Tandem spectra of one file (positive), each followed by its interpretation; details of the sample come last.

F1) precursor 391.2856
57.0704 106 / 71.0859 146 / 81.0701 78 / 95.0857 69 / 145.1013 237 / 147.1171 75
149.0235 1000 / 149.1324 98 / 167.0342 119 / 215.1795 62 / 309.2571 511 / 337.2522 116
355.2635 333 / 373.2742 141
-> Ion formula C24H39O4+; adduct and structure open. Observed at 4.0 min.
Peaks:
- m/z 57.0704 C4H9+
- m/z 71.0859 C5H11+
- m/z 81.0701 C6H9+
- m/z 95.0857 C7H11+
- m/z 145.1013 C11H13+
- m/z 147.1171 C11H15+
- m/z 149.0235 C8H5O3+
- m/z 149.1324 C11H17+
- m/z 167.0342 C8H7O4+
- m/z 215.1795 C16H23+
- m/z 309.2571 C23H33+ (CH6O4 lost)
- m/z 337.2522 C24H33O+ (3 H2O lost)
- m/z 355.2635 C24H35O2+ (2 H2O lost)
- m/z 373.2742 C24H37O3+ (H2O lost)

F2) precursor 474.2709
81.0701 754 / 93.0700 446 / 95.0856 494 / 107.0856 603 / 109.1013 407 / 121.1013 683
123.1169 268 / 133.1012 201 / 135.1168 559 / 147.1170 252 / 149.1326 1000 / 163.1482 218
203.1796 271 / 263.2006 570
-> Ion C23H40NO9+, likely [M+NH4]+ of C23H36O9; structure open. Observed at 4.0 min.
Peaks:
- m/z 81.0701 C6H9+
- m/z 93.0700 C7H9+
- m/z 95.0856 C7H11+
- m/z 107.0856 C8H11+
- m/z 109.1013 C8H13+
- m/z 121.1013 C9H13+
- m/z 123.1169 C9H15+
- m/z 133.1012 C10H13+
- m/z 135.1168 C10H15+
- m/z 147.1170 C11H15+
- m/z 149.1326 C11H17+
- m/z 163.1482 C12H19+
- m/z 203.1796 C15H23+
- m/z 263.2006 C17H27O2+

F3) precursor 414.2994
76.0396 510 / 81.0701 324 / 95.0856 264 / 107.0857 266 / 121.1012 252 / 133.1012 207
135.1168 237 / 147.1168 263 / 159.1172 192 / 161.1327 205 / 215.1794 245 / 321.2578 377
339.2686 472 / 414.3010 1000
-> Ion formula C26H40NO3+; adduct and structure open. Observed at 4.0 min.
Peaks:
- m/z 76.0396 C2H6NO2+
- m/z 81.0701 C6H9+
- m/z 95.0856 C7H11+
- m/z 107.0857 C8H11+
- m/z 121.1012 C9H13+
- m/z 133.1012 C10H13+
- m/z 135.1168 C10H15+
- m/z 147.1168 C11H15+
- m/z 159.1172 C12H15+
- m/z 161.1327 C12H17+
- m/z 215.1794 C16H23+
- m/z 321.2578 C24H33+ (C2H7NO3 lost)
- m/z 339.2686 C24H35O+ (C2H5NO2 lost)
- m/z 414.3010 C26H40NO3+ precursor

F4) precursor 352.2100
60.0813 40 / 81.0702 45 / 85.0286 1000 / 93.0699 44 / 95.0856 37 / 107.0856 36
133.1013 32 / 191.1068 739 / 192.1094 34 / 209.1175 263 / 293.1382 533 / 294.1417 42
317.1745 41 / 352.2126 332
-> Ion formula C19H30NO5+; adduct and structure open. Observed at 3.9 min.
Peaks:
- m/z 60.0813 C3H10N+
- m/z 81.0702 C6H9+
- m/z 85.0286 C4H5O2+
- m/z 93.0699 C7H9+
- m/z 191.1068 C12H15O2+
- m/z 209.1175 C12H17O3+
- m/z 293.1382 C16H21O5+ (C3H9N lost)
- m/z 317.1745 C19H25O4+ (H2O + NH3 lost)
- m/z 352.2126 C19H30NO5+ precursor

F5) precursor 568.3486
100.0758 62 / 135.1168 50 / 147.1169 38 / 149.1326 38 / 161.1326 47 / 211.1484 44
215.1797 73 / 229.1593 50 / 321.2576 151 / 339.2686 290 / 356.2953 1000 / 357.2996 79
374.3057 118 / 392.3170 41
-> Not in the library, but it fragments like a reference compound (CC(CCC(=O)O)C1CCC2C3CCC4CC(OC5OC(C(=O)O)C(O)C(O)C5O)CCC4(C)C3CC(O)C12C) offset by -0.9840 = +HN -O. Likely C30H49NO9, observed as [M+H]+. The formula is firmer than the structure. Observed at 3.9 min.
Peaks:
- m/z 135.1168 C10H15+
- m/z 147.1169 C11H15+
- m/z 149.1326 C11H17+
- m/z 161.1326 C12H17+
- m/z 211.1484 C16H19+
- m/z 215.1797 C16H23+
- m/z 229.1593 C16H21O+
- m/z 339.2686 C24H35O+
- m/z 356.2953 C24H38NO+

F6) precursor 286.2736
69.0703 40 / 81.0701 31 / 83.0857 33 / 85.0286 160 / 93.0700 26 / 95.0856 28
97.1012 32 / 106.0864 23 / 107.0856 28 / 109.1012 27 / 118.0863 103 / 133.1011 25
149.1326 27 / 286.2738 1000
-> Ion formula probably C17H36NO2+. Observed at 4.0 min.
Peaks:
- m/z 69.0703 C5H9+
- m/z 81.0701 C6H9+
- m/z 83.0857 C6H11+
- m/z 85.0286 C4H5O2+
- m/z 93.0700 C7H9+
- m/z 95.0856 C7H11+
- m/z 97.1012 C7H13+
- m/z 106.0864 C4H12NO2+
- m/z 107.0856 C8H11+
- m/z 109.1012 C8H13+
- m/z 118.0863 C5H12NO2+
- m/z 133.1011 C10H13+
- m/z 149.1326 C11H17+
- m/z 286.2738 C17H36NO2+ precursor

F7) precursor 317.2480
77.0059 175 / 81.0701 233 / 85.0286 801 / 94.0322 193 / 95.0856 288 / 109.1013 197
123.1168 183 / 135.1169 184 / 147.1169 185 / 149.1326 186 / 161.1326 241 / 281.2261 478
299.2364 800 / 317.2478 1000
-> Ion formula C21H33O2+; adduct and structure open. Observed at 4.0 min.
Peaks:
- m/z 81.0701 C6H9+
- m/z 85.0286 C4H5O2+
- m/z 95.0856 C7H11+
- m/z 109.1013 C8H13+
- m/z 123.1168 C9H15+
- m/z 135.1169 C10H15+
- m/z 147.1169 C11H15+
- m/z 149.1326 C11H17+
- m/z 161.1326 C12H17+
- m/z 281.2261 C21H29+ (2 H2O lost)
- m/z 299.2364 C21H31O+ (H2O lost)
- m/z 317.2478 C21H33O2+ precursor

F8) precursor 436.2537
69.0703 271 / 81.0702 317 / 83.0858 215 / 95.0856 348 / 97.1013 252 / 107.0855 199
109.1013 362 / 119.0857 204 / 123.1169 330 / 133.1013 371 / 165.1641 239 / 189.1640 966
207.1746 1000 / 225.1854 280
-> Ion C20H38NO9+, likely [M+NH4]+ of C20H34O9; structure open. Observed at 4.0 min.
Peaks:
- m/z 69.0703 C5H9+
- m/z 81.0702 C6H9+
- m/z 83.0858 C6H11+
- m/z 95.0856 C7H11+
- m/z 97.1013 C7H13+
- m/z 107.0855 C8H11+
- m/z 109.1013 C8H13+
- m/z 119.0857 C9H11+
- m/z 123.1169 C9H15+
- m/z 133.1013 C10H13+
- m/z 165.1641 C12H21+
- m/z 189.1640 C14H21+
- m/z 207.1746 C14H23O+
- m/z 225.1854 C14H25O2+

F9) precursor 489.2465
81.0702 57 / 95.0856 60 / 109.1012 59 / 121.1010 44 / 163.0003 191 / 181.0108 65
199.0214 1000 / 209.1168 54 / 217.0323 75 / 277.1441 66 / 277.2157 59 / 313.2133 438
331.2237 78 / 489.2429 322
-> Androsterone glucuronide, CC12CCC3C(CCC4CC(OC5OC(C(=O)O)C(O)C(O)C5O)CCC43C)C1CCC2=O or a close isomer (C25H38O8, [M+Na]+). Likely class: Steroids and steroid derivatives. Observed at 3.9 min.
Candidates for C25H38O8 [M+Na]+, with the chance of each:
- Androsterone glucuronide, CC12CCC3C(CCC4CC(OC5OC(C(=O)O)C(O)C(O)C5O)CCC43C)C1CCC2=O 0.48
- 5alpha-dihydrotestosterone 17-O-(beta-glucuronate), CC12CCC(=O)CC1CCC1C2CCC2(C)C(OC3OC(C(=O)O)C(O)C(O)C3O)CCC12 0.05
- other 0.47
Peaks:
- m/z 81.0702 C6H9+
- m/z 95.0856 C7H11+
- m/z 109.1012 C8H13+
- m/z 121.1010 C9H13+
- m/z 163.0003 C6H4NaO4+
- m/z 181.0108 C6H6NaO5+
- m/z 199.0214 C6H8NaO6+
- m/z 209.1168 C12H17O3+
- m/z 217.0323 C6H10NaO7+
- m/z 277.1441 C16H21O4+
- m/z 277.2157 C18H29O2+
- m/z 313.2133 C19H30NaO2+
- m/z 331.2237 C19H32NaO3+
- m/z 489.2429 C25H38NaO8+ precursor

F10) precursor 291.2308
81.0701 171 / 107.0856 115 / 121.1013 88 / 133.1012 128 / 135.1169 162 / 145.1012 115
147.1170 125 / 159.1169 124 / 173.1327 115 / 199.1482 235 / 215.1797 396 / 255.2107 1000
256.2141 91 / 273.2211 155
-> Ion formula C19H31O2+; adduct and structure open. Observed at 3.9 min.
Peaks:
- m/z 81.0701 C6H9+
- m/z 107.0856 C8H11+
- m/z 121.1013 C9H13+
- m/z 133.1012 C10H13+
- m/z 135.1169 C10H15+
- m/z 145.1012 C11H13+
- m/z 147.1170 C11H15+
- m/z 159.1169 C12H15+
- m/z 173.1327 C13H17+
- m/z 215.1797 C16H23+ (C3H8O2 lost)
- m/z 255.2107 C19H27+ (2 H2O lost)
- m/z 273.2211 C19H29O+ (H2O lost)

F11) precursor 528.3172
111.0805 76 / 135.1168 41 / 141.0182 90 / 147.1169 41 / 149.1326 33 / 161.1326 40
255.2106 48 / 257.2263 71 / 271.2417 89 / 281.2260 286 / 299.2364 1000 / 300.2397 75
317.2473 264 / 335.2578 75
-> Ion C27H46NO9+, likely [M+NH4]+ of C27H42O9; structure open. Observed at 4.0 min.
Peaks:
- m/z 111.0805 C7H11O+
- m/z 135.1168 C10H15+
- m/z 141.0182 C6H5O4+
- m/z 147.1169 C11H15+
- m/z 161.1326 C12H17+
- m/z 255.2106 C19H27+
- m/z 257.2263 C19H29+
- m/z 271.2417 C20H31+
- m/z 281.2260 C21H29+
- m/z 299.2364 C21H31O+
- m/z 317.2473 C21H33O2+
- m/z 335.2578 C21H35O3+

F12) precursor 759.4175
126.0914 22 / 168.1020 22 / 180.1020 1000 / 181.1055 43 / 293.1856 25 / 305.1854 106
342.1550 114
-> No annotation. Observed at 3.8 min.

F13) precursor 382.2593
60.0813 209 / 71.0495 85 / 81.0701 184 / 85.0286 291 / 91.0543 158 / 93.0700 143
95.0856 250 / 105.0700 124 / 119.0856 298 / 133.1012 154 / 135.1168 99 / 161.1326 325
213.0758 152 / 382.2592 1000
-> [M+H]+ of CAR 14:3;O, C21H35NO5 (rule-based lipid annotation). Observed at 3.9 min.
Peaks:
- m/z 60.0813 C3H10N+
- m/z 71.0495 C4H7O+
- m/z 81.0701 C6H9+
- m/z 85.0286 C4H5O2+
- m/z 91.0543 C7H7+
- m/z 93.0700 C7H9+
- m/z 95.0856 C7H11+
- m/z 105.0700 C8H9+
- m/z 119.0856 C9H11+
- m/z 133.1012 C10H13+
- m/z 135.1168 C10H15+
- m/z 161.1326 C12H17+
- m/z 213.0758 C10H13O5+
- m/z 382.2592 C21H36NO5+ precursor

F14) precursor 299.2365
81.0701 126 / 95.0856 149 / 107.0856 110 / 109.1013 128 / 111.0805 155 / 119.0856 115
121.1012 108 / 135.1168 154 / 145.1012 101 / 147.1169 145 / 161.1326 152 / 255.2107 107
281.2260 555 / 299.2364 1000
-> Ion formula C21H31O+; adduct and structure open. Observed at 4.0 min.
Peaks:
- m/z 81.0701 C6H9+
- m/z 95.0856 C7H11+
- m/z 107.0856 C8H11+
- m/z 109.1013 C8H13+
- m/z 111.0805 C7H11O+
- m/z 119.0856 C9H11+
- m/z 121.1012 C9H13+
- m/z 135.1168 C10H15+
- m/z 145.1012 C11H13+
- m/z 147.1169 C11H15+
- m/z 161.1326 C12H17+
- m/z 255.2107 C19H27+ (C2H4O lost)
- m/z 281.2260 C21H29+ (H2O lost)
- m/z 299.2364 C21H31O+ precursor

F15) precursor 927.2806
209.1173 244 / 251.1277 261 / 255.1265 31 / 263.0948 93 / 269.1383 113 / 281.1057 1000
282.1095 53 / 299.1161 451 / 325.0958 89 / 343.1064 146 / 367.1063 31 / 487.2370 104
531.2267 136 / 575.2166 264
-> No annotation. Observed at 3.9 min.

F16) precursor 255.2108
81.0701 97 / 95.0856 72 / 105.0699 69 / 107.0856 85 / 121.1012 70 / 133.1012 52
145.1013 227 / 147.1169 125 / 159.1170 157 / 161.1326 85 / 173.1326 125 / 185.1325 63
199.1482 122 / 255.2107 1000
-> Ion formula C19H27+; adduct and structure open. Observed at 3.9 min.
Peaks:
- m/z 81.0701 C6H9+
- m/z 95.0856 C7H11+
- m/z 105.0699 C8H9+
- m/z 107.0856 C8H11+
- m/z 121.1012 C9H13+
- m/z 133.1012 C10H13+
- m/z 145.1013 C11H13+
- m/z 147.1169 C11H15+
- m/z 159.1170 C12H15+ (C7H12 lost)
- m/z 161.1326 C12H17+ (C7H10 lost)
- m/z 173.1326 C13H17+ (C6H10 lost)
- m/z 185.1325 C14H17+ (C5H10 lost)
- m/z 199.1482 C15H19+ (C4H8 lost)
- m/z 255.2107 C19H27+ precursor

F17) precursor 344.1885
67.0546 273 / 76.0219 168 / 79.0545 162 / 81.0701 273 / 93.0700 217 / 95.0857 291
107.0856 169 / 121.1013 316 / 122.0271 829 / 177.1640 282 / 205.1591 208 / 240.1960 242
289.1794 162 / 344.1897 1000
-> Ion formula C17H30NO4S+; adduct and structure open. Observed at 4.0 min.
Peaks:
- m/z 67.0546 C5H7+
- m/z 76.0219 C2H6NS+
- m/z 79.0545 C6H7+
- m/z 81.0701 C6H9+
- m/z 93.0700 C7H9+
- m/z 95.0857 C7H11+
- m/z 107.0856 C8H11+
- m/z 121.1013 C9H13+
- m/z 122.0271 C3H8NO2S+
- m/z 177.1640 C13H21+
- m/z 205.1591 C14H21O+
- m/z 240.1960 C14H26NO2+
- m/z 344.1897 C17H30NO4S+ precursor

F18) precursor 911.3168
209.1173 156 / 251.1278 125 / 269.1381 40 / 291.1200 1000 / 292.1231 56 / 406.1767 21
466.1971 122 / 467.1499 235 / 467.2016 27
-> Not annotated. Observed at 3.9 min.

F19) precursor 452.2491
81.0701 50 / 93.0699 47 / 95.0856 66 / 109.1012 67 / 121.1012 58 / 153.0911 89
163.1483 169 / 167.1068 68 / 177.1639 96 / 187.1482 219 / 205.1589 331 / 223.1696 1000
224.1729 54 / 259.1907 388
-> Ion C20H38NO10+, likely [M+NH4]+ of C20H34O10; structure open. Observed at 3.9 min.
Peaks:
- m/z 81.0701 C6H9+
- m/z 93.0699 C7H9+
- m/z 95.0856 C7H11+
- m/z 109.1012 C8H13+
- m/z 121.1012 C9H13+
- m/z 153.0911 C9H13O2+
- m/z 163.1483 C12H19+
- m/z 167.1068 C10H15O2+
- m/z 177.1639 C13H21+
- m/z 187.1482 C14H19+
- m/z 205.1589 C14H21O+
- m/z 223.1696 C14H23O2+
- m/z 259.1907 C14H27O4+

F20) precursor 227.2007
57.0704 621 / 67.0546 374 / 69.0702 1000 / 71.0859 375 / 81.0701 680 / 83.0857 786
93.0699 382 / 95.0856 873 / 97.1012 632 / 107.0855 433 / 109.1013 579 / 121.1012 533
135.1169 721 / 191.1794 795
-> Ion formula C14H27O2+; adduct and structure open. Observed at 4.1 min.
Peaks:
- m/z 57.0704 C4H9+
- m/z 67.0546 C5H7+
- m/z 69.0702 C5H9+
- m/z 71.0859 C5H11+
- m/z 81.0701 C6H9+
- m/z 83.0857 C6H11+
- m/z 93.0699 C7H9+
- m/z 95.0856 C7H11+
- m/z 97.1012 C7H13+
- m/z 107.0855 C8H11+
- m/z 109.1013 C8H13+
- m/z 121.1012 C9H13+
- m/z 191.1794 C14H23+ (2 H2O lost)

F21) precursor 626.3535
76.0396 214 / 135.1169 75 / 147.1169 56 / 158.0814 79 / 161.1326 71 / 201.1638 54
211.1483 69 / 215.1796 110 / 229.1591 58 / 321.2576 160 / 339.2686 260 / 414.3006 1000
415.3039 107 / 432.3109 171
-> Ion C32H52NO11+, likely [M+H]+ of C32H51NO11; structure open. Likely class: Steroids and steroid derivatives. Observed at 3.9 min.
Candidates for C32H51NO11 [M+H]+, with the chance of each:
- Glycochenodeoxycholic acid 3-glucuronide, CC(CCC(=O)NCC(=O)O)C1CCC2C3C(O)CC4CC(OC5OC(C(=O)O)C(O)C(O)C5O)CCC4(C)C3CCC12C 0.17
- CC(CCC(=O)NCC(=O)O)C1CCC2C3CCC4CC(OC5OC(C(=O)O)C(O)C(O)C5O)CCC4(C)C3CC(O)C12C (in silico) 0.12
- other 0.71
Peaks:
- m/z 76.0396 C2H6NO2+
- m/z 135.1169 C10H15+
- m/z 147.1169 C11H15+
- m/z 158.0814 C7H12NO3+
- m/z 161.1326 C12H17+
- m/z 201.1638 C15H21+
- m/z 211.1483 C16H19+
- m/z 215.1796 C16H23+
- m/z 229.1591 C16H21O+
- m/z 321.2576 C24H33+
- m/z 339.2686 C24H35O+
- m/z 414.3006 C26H40NO3+
- m/z 432.3109 C26H42NO4+

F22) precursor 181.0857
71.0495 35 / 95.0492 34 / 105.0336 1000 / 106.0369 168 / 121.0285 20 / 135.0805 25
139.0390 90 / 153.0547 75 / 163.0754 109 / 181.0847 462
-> Ion formula C10H13O3+; adduct and structure open. Possibly formed in the source. Observed at 3.8 min.
Peaks:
- m/z 105.0336 C7H5O+ (C3H8O2 lost)
- m/z 139.0390 C7H7O3+ (C3H6 lost)
- m/z 153.0547 C8H9O3+ (C2H4 lost)
- m/z 163.0754 C10H11O2+ (H2O lost)
- m/z 181.0847 C10H13O3+ precursor

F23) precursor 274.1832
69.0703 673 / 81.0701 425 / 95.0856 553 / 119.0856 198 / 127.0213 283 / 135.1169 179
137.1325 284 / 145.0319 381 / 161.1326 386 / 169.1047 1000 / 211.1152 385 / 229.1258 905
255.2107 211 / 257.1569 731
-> Ion formula C14H28NO2S+; adduct and structure open. Observed at 3.9 min.
Peaks:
- m/z 69.0703 C5H9+
- m/z 81.0701 C6H9+
- m/z 95.0856 C7H11+
- m/z 119.0856 C9H11+
- m/z 127.0213 C6H7OS+
- m/z 135.1169 C10H15+
- m/z 137.1325 C10H17+
- m/z 145.0319 C6H9O2S+
- m/z 161.1326 C12H17+
- m/z 169.1047 C10H17S+
- m/z 211.1152 C12H19OS+ (C2H9NO lost)
- m/z 229.1258 C12H21O2S+ (C2H7N lost)
- m/z 257.1569 C14H25O2S+ (NH3 lost)

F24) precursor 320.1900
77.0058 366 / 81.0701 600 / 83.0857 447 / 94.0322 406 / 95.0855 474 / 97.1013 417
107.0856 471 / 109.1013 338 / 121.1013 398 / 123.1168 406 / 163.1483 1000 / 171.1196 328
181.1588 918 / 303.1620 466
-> Ion C15H30NO4S+, likely [M+H]+ of C15H29NO4S; structure open. Observed at 4.0 min.
Candidates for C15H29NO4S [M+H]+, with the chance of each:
- CCCCCCCCCC(CC(=O)O)SCC(N)C(=O)O (in silico) 0.18
- other 0.82
Peaks:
- m/z 77.0058 C2H5OS+
- m/z 81.0701 C6H9+
- m/z 83.0857 C6H11+
- m/z 94.0322 C2H8NOS+
- m/z 95.0855 C7H11+
- m/z 97.1013 C7H13+
- m/z 107.0856 C8H11+
- m/z 109.1013 C8H13+
- m/z 121.1013 C9H13+
- m/z 123.1168 C9H15+
- m/z 163.1483 C12H19+
- m/z 171.1196 C10H19S+
- m/z 181.1588 C12H21O+
- m/z 303.1620 C15H27O4S+ (NH3 lost)

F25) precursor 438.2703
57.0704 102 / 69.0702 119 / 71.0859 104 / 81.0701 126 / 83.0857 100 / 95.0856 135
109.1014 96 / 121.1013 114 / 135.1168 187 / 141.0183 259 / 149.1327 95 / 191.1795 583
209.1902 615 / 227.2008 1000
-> Ion C20H40NO9+, likely [M+NH4]+ of C20H36O9; structure open. Observed at 4.1 min.
Peaks:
- m/z 57.0704 C4H9+
- m/z 69.0702 C5H9+
- m/z 71.0859 C5H11+
- m/z 81.0701 C6H9+
- m/z 83.0857 C6H11+
- m/z 95.0856 C7H11+
- m/z 109.1014 C8H13+
- m/z 121.1013 C9H13+
- m/z 135.1168 C10H15+
- m/z 141.0183 C6H5O4+
- m/z 149.1327 C11H17+
- m/z 191.1795 C14H23+
- m/z 209.1902 C14H25O+
- m/z 227.2008 C14H27O2+

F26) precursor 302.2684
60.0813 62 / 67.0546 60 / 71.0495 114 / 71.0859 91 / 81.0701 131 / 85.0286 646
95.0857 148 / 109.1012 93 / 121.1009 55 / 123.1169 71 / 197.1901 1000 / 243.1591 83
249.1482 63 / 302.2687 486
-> Ion formula C17H36NO3+; adduct and structure open. Observed at 4.1 min.
Peaks:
- m/z 60.0813 C3H10N+
- m/z 67.0546 C5H7+
- m/z 71.0495 C4H7O+
- m/z 71.0859 C5H11+
- m/z 81.0701 C6H9+
- m/z 85.0286 C4H5O2+
- m/z 95.0857 C7H11+
- m/z 109.1012 C8H13+
- m/z 121.1009 C9H13+
- m/z 123.1169 C9H15+
- m/z 197.1901 C13H25O+
- m/z 302.2687 C17H36NO3+ precursor

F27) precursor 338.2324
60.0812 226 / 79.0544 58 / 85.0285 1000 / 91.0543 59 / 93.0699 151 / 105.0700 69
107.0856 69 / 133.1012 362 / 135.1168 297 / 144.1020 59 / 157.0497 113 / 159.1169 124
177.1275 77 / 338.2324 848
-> Level 3: CAR 12:3 | C19H31NO4 | [M+H]+. Observed at 3.9 min.
Peaks:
- m/z 60.0812 C3H10N+
- m/z 79.0544 C6H7+
- m/z 85.0285 C4H5O2+
- m/z 91.0543 C7H7+
- m/z 93.0699 C7H9+
- m/z 105.0700 C8H9+
- m/z 107.0856 C8H11+
- m/z 133.1012 C10H13+
- m/z 135.1168 C10H15+
- m/z 144.1020 C7H14NO2+
- m/z 157.0497 C7H9O4+
- m/z 159.1169 C12H15+
- m/z 177.1275 C12H17O+
- m/z 338.2324 C19H32NO4+ precursor

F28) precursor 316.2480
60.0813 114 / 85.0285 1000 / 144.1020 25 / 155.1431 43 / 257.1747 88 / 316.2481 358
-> C17H33NO4, seen as [M+H]+: CAR 10:0. Observed at 4.1 min.
Peaks:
- m/z 60.0813 C3H10N+
- m/z 85.0285 C4H5O2+
- m/z 144.1020 C7H14NO2+
- m/z 155.1431 C10H19O+
- m/z 257.1747 C14H25O4+ (C3H9N lost)
- m/z 316.2481 C17H34NO4+ precursor

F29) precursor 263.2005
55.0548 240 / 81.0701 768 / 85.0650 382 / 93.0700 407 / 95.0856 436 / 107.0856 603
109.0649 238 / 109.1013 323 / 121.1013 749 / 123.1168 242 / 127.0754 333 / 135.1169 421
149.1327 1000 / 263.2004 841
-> Ion formula C17H27O2+; adduct and structure open. Observed at 4.0 min.
Peaks:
- m/z 55.0548 C4H7+
- m/z 81.0701 C6H9+
- m/z 85.0650 C5H9O+
- m/z 93.0700 C7H9+
- m/z 95.0856 C7H11+
- m/z 107.0856 C8H11+
- m/z 109.0649 C7H9O+
- m/z 109.1013 C8H13+
- m/z 121.1013 C9H13+
- m/z 123.1168 C9H15+
- m/z 127.0754 C7H11O2+
- m/z 135.1169 C10H15+
- m/z 149.1327 C11H17+
- m/z 263.2004 C17H27O2+ precursor

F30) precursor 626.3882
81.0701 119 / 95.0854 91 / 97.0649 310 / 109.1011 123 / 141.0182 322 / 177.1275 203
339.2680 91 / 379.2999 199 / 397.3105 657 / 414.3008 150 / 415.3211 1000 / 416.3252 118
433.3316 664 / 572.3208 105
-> Ion C33H56NO10+, likely [M+NH4]+ of C33H52O10; structure open. Observed at 4.1 min.
Peaks:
- m/z 81.0701 C6H9+
- m/z 95.0854 C7H11+
- m/z 97.0649 C6H9O+
- m/z 109.1011 C8H13+
- m/z 141.0182 C6H5O4+
- m/z 177.1275 C12H17O+
- m/z 339.2680 C24H35O+
- m/z 397.3105 C27H41O2+
- m/z 414.3008 C26H40NO3+
- m/z 415.3211 C27H43O3+
- m/z 433.3316 C27H45O4+

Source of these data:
Source: Homo sapiens
Acquired on: Q Exactive
Clinical group: healthy
Extract: methanol
Material: urine
Method: C18 positive ESI, Q Exactive
Dataset: Amerindians UrbanizationGradient
Repository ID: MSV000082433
